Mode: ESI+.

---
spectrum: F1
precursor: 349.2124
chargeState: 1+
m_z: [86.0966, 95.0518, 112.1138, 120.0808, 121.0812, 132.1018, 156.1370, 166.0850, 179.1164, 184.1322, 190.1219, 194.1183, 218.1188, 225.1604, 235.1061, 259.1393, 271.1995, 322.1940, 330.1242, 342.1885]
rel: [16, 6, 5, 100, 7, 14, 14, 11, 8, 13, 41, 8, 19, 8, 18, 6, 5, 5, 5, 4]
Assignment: Likely formula C19H28N2O4 ([M+H]+, ion C19H29N2O4+). RT = 192 s.
Assigned peaks: 235.1061: C12H15N2O3+ (loss of C7H14O); 225.1604: C12H21N2O2+ (loss of C7H8O2); 194.1183: C11H16NO2+ (loss of C8H13NO2); 190.1219: C12H16NO+ (loss of C7H13NO3); 184.1322: C10H18NO2+ (loss of C9H11NO2); 179.1164: C10H15N2O+ (loss of C9H14O3); 166.0850: C9H12NO2+ (loss of C10H17NO2); 156.1370: C9H18NO+ (loss of C10H11NO3); 132.1018: C6H14NO2+; 120.0808: C8H10N+; 86.0966: C5H12N+

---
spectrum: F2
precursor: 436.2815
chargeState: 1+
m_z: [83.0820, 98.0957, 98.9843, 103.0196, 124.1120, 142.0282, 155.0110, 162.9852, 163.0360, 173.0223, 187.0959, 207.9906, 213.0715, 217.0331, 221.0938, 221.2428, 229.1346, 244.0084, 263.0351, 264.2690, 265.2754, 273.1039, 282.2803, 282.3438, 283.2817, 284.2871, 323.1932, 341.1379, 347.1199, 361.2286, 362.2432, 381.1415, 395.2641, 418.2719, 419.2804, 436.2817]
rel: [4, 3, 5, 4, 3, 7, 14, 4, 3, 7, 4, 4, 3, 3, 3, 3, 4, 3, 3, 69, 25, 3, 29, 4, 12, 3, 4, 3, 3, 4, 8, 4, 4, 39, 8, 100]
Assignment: Ion formula probably C21H43NO6P+. RT = 267 s.
Assigned peaks: 436.2817: precursor; 418.2719: C21H41NO5P+ (loss of H2O); 362.2432: C18H37NO4P+ (loss of C3H6O2); 282.2803: C18H36NO+ (loss of C3H7O5P); 264.2690: C18H34N+ (loss of C3H9O6P); 155.0110: C3H8O5P+; 124.1120: C8H14N+; 98.9843: H4O4P+; 98.0957: C6H12N+

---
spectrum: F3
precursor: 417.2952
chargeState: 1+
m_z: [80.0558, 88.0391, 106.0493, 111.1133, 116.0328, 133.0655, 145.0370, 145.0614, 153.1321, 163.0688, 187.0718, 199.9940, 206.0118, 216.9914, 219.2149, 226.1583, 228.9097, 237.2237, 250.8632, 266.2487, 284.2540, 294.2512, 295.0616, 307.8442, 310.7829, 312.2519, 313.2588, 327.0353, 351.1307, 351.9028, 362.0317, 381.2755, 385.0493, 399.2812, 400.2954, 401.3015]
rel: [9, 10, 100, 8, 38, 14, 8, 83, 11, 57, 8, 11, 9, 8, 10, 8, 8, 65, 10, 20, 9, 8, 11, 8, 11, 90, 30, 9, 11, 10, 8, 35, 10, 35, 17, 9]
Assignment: Likely formula C21H40N2O6 ([M+H]+, ion C21H41N2O6+). RT = 271 s.
Assigned peaks: 399.2812: C21H39N2O5+ (loss of H2O); 381.2755: C21H37N2O4+ (loss of 2 H2O); 312.2519: C18H34NO3+ (loss of C3H7NO3); 266.2487: C17H32NO+ (loss of C4H9NO5); 226.1583: C16H20N+ (loss of C5H21NO6); 187.0718: C7H11N2O4+; 145.0614: C5H9N2O3+; 133.0655: C9H9O+; 116.0328: C4H6NO3+; 106.0493: C3H8NO3+; 88.0391: C3H6NO2+
Possible structures for C21H40N2O6 [M+H]+ (probability): 20% CCCCCCCCCCCCCC(O)CC(=O)NCC(=O)NC(CO)C(=O)O (in silico); 4% CC(C)CCCCCCCCCCC(O)CC(=O)NCC(=O)NC(CO)C(=O)O (in silico); 76% something else

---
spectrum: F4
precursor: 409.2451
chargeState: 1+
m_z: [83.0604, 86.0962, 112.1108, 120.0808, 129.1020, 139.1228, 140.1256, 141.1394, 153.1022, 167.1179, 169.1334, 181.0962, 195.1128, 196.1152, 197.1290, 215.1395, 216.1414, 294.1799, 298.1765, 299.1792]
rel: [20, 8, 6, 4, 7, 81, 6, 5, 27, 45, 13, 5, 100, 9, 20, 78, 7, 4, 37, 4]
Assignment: Likely formula C20H32N4O5 ([M+H]+, ion C20H33N4O5+). Class: Carboxylic acids and derivatives. RT = 145 s.
Assigned peaks: 298.1765: C14H24N3O4+ (loss of C6H9NO); 294.1799: C15H24N3O3+ (loss of C5H9NO2); 215.1395: C10H19N2O3+ (loss of C10H14N2O2); 197.1290: C10H17N2O2+; 195.1128: C10H15N2O2+; 181.0962: C9H13N2O2+; 169.1334: C9H17N2O+; 167.1179: C9H15N2O+; 153.1022: C8H13N2O+; 141.1394: C8H17N2+; 139.1228: C8H15N2+; 129.1020: C6H13N2O+; 120.0808: C8H10N+; 112.1108: C7H14N+; 86.0962: C5H12N+; 83.0604: C4H7N2+
Possible structures for C20H32N4O5 [M+H]+ (probability): 7% CC(C)C(NC(=O)C1CCCN1C(=O)C1CCCN1C(=O)C1CCCN1)C(=O)O (in silico); 5% CC(C)C(NC(=O)C1CCCN1C(=O)C1CCCN1)C(=O)N1CCCC1C(=O)O (in silico); 88% something else

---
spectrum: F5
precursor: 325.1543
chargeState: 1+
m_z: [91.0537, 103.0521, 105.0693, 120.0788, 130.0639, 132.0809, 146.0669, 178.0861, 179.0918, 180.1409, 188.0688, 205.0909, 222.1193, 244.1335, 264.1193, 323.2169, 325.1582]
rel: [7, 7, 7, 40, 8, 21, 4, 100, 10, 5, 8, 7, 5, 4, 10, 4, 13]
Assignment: Likely formula C19H20N2O3 ([M+H]+, ion C19H21N2O3+). RT = 186 s.
Assigned peaks: 244.1335: C15H18NO2+ (loss of C4H3NO); 188.0688: C11H10NO2+ (loss of C8H11NO); 178.0861: C10H12NO2+ (loss of C9H9NO); 132.0809: C9H10N+ (loss of C10H11NO3); 130.0639: C9H8N+ (loss of C10H13NO3); 105.0693: C8H9+; 91.0537: C7H7+

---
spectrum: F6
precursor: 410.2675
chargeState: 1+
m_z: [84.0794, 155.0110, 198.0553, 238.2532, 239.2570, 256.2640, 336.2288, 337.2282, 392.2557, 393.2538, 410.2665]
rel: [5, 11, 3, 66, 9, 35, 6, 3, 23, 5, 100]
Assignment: Lipid LPE O-14:1 (C19H40NO6P, [M+H]+); chains and positions are not fixed. RT = 257 s.
Assigned peaks: 410.2665: precursor; 392.2557: C19H39NO5P+ (loss of H2O); 336.2288: C16H35NO4P+ (loss of C3H6O2); 256.2640: C16H34NO+ (loss of C3H7O5P); 238.2532: C16H32N+ (loss of C3H9O6P); 155.0110: C3H8O5P+; 84.0794: C5H10N+

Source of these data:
Species named by the depositors: Homo sapiens
Acquired on: maXis
Sample: extract: SPE, 100% methanol elution; medium: tryptic soy broth; method: C18 reverse phase, positive ESI, maXis Impact HD; material: culture supernatant; setting: anaerobic
Dataset: HMP cultures full set
Repository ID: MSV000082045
